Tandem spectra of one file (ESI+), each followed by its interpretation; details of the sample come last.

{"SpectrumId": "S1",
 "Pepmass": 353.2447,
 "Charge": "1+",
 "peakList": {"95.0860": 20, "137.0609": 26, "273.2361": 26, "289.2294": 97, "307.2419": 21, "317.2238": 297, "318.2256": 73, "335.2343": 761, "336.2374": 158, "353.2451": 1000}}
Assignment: Ion formula C19H33N2O4+; adduct and structure open. Class: Fatty Acyls. It comes off at 4.0 min.
Peaks:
  335.2343 = C19H31N2O3+ loss of H2O
  317.2238 = C19H29N2O2+ loss of 2 H2O
  289.2294 = C18H29N2O+ loss of CH2O2 + H2O

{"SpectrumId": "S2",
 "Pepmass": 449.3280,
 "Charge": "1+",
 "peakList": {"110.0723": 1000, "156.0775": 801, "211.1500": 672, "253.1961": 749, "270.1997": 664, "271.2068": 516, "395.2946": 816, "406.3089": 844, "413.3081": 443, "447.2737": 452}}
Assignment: Ion formula C27H45O5+; adduct and structure open. Class: Steroids and steroid derivatives. It comes off at 4.6 min.
Peaks:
  413.3081 = C27H41O3+ loss of 2 H2O
  395.2946 = C27H39O2+ loss of 3 H2O
  271.2068 = C19H27O+
  211.1500 = C16H19+
Chance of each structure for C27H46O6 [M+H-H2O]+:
  CC(CCCC(C)C1C(O)CC2C3C(O)CC4CC(O)CCC4(C)C3CC(O)C21C)C(=O)O 0.26
  CC(CCC(O)C(C)C1C(O)CC2C3C(O)CC4CC(O)CCC4(C)C3CCC21C)C(=O)O 0.05
  something else 0.69

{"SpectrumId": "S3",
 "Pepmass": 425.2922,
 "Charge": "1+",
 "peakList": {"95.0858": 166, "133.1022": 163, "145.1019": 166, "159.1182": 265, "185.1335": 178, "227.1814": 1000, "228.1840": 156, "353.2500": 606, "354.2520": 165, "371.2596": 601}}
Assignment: Likely formula C24H40O6 ([M+H]+, ion C24H41O6+). Class: Steroids and steroid derivatives. It comes off at 4.6 min.
Peaks:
  371.2596 = C24H35O3+ loss of 3 H2O
  353.2500 = C24H33O2+ loss of H8O4
  227.1814 = C17H23+
  185.1335 = C14H17+
  159.1182 = C12H15+
  145.1019 = C11H13+
  133.1022 = C10H13+
  95.0858 = C7H11+
Chance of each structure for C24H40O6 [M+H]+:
  CC(CCC(=O)O)C1CCC2C3C(O)C(O)C4CC(O)CCC4(C)C3CC(O)C12C 0.17
  CC(CCC(=O)O)C1(O)CCC2C3C(O)CC4CC(O)CCC4(C)C3CC(O)C21C 0.12
  CC(CCC(=O)O)C1C(O)CC2C3C(O)CC4CC(O)CCC4(C)C3CC(O)C21C 0.08
  1beta-Hydroxycholic acid, CC(CCC(=O)O)C1CCC2C3C(O)CC4CC(O)CC(O)C4(C)C3CC(O)C12C 0.08
  something else 0.55

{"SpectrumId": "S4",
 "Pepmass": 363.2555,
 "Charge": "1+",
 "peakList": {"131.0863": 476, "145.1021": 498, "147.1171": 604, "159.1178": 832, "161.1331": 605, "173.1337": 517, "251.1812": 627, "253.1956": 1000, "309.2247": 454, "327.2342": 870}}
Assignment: Ion formula C22H35O4+; adduct and structure open. Class: Steroids and steroid derivatives. It comes off at 4.6 min.
Peaks:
  327.2342 = C22H31O2+ loss of 2 H2O
  309.2247 = C22H29O+ loss of 3 H2O
  253.1956 = C19H25+
  251.1812 = C19H23+
  173.1337 = C13H17+
  161.1331 = C12H17+
  159.1178 = C12H15+
  147.1171 = C11H15+
  145.1021 = C11H13+
  131.0863 = C10H11+

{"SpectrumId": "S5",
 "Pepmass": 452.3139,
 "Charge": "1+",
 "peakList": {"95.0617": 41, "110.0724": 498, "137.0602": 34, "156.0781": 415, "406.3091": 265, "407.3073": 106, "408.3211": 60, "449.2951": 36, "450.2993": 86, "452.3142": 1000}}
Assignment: Likely formula C24H41N3O5 ([M+H]+, ion C24H42N3O5+). Class: Carboxylic acids and derivatives. It comes off at 4.4 min.
Peaks:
  452.3142 = C24H42N3O5+ precursor
  408.3211 = C23H42N3O3+ loss of CO2
  406.3091 = C23H40N3O3+ loss of CH2O2
  156.0781 = C6H10N3O2+
  137.0602 = C8H9O2+
  110.0724 = C5H8N3+
  95.0617 = C5H7N2+
Chance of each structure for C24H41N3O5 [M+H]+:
  O=C(O)CCCCCCCCCCCCCCCCC(=O)NC(Cc1cnc[nH]1)C(=O)O (in silico) 0.12
  O=C(CCCCCCCC1OC1CCCCCCCCO)NC(Cc1cnc[nH]1)C(=O)O (in silico) 0.04
  something else 0.84

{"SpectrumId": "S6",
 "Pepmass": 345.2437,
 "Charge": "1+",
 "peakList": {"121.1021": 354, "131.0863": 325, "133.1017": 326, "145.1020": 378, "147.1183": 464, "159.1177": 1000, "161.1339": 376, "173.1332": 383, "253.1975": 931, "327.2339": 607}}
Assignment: Level 3: related to the [M+H-2H2O]+ ion of 1beta,3alpha,7alpha-Trihydroxy-5beta-cholan-24-oic Acid, CC(CCC(=O)O)C1CCC2C3C(O)CC4CC(O)CC(O)C4(C)C3CCC12C, with -C2H4 (-28.0313 Da). Ion formula C22H33O3+. The scaffold is a hypothesis. It comes off at 4.5 min.
Peaks:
  327.2339 = C22H31O2+ loss of H2O
  173.1332 = C13H17+
  161.1339 = C12H17+
  159.1177 = C12H15+
  147.1183 = C11H15+
  145.1020 = C11H13+
  133.1017 = C10H13+
  131.0863 = C10H11+
  121.1021 = C9H13+

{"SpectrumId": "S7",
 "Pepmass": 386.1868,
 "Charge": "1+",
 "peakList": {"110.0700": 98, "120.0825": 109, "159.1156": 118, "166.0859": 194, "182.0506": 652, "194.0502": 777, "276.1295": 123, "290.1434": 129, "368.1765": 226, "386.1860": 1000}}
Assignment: Level 4: C21H24FN3O3 | [M+H]+. It comes off at 3.6 min.
Peaks:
  386.1860 = C21H25FN3O3+ precursor
  368.1765 = C21H23FN3O2+ loss of H2O
  166.0859 = C9H12NO2+
  159.1156 = C7H15N2O2+

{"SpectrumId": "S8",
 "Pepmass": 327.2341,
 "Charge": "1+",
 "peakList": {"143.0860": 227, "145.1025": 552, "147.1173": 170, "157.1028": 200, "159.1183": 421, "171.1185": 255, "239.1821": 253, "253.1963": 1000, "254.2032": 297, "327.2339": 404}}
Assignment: Ion formula probably C22H31O2+. It comes off at 4.9 min.
Peaks:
  327.2339 = C22H31O2+ precursor
  253.1963 = C19H25+ loss of C3H6O2
  239.1821 = C18H23+ loss of C4H8O2
  171.1185 = C13H15+
  159.1183 = C12H15+
  157.1028 = C12H13+
  147.1173 = C11H15+
  145.1025 = C11H13+
  143.0860 = C11H11+

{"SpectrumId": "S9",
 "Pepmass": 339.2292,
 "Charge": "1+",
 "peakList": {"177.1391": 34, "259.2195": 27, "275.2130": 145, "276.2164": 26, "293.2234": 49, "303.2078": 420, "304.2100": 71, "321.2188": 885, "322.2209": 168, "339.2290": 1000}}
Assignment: Likely formula C18H30N2O4 ([M+H]+, ion C18H31N2O4+). Class: Fatty Acyls. It comes off at 3.8 min.
Peaks:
  339.2290 = C18H31N2O4+ precursor
  321.2188 = C18H29N2O3+ loss of H2O
  303.2078 = C18H27N2O2+ loss of 2 H2O
  293.2234 = C17H29N2O2+ loss of CH2O2
  275.2130 = C17H27N2O+ loss of CH2O2 + H2O

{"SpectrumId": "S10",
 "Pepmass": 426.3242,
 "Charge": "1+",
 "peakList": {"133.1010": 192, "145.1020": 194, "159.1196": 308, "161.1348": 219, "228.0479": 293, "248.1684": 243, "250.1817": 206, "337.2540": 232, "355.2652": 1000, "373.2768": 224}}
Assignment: Ion formula C24H44NO5+; adduct and structure open. Class: Steroids and steroid derivatives. It comes off at 5.2 min.
Peaks:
  373.2768 = C24H37O3+ loss of 2 H2O + NH3
  355.2652 = C24H35O2+ loss of H9NO3
  337.2540 = C24H33O+ loss of H11NO4
  250.1817 = C15H24NO2+
  161.1348 = C12H17+
  159.1196 = C12H15+
  145.1020 = C11H13+
  133.1010 = C10H13+

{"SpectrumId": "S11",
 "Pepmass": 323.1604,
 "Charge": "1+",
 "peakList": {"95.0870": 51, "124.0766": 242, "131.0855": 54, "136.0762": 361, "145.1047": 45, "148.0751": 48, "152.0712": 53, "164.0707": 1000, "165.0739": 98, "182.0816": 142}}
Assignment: Ion formula C16H23N2O5+; adduct and structure open. It comes off at 3.4 min.
Peaks:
  182.0816 = C9H12NO3+
  164.0707 = C9H10NO2+
  152.0712 = C8H10NO2+
  148.0751 = C9H10NO+
  136.0762 = C8H10NO+
  131.0855 = C10H11+
  124.0766 = C7H10NO+
  95.0870 = C7H11+

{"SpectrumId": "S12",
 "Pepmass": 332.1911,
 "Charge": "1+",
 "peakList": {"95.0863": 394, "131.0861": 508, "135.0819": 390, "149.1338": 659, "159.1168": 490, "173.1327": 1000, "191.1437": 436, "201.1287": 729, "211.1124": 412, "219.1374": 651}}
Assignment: Ion formula C16H30NO4S+; adduct and structure open. It comes off at 4.3 min.
Peaks:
  219.1374 = C14H19O2+
  201.1287 = C14H17O+
  191.1437 = C13H19O+
  173.1327 = C13H17+
  159.1168 = C12H15+
  149.1338 = C11H17+
  135.0819 = C9H11O+
  131.0861 = C10H11+
  95.0863 = C7H11+

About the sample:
Species: Mus musculus
Mass spectrometer: maXis
Preparation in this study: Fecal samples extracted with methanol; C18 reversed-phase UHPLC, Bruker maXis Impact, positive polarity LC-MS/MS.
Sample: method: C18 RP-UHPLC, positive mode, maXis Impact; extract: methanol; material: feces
Project: SEED Mouse Fecal
Repository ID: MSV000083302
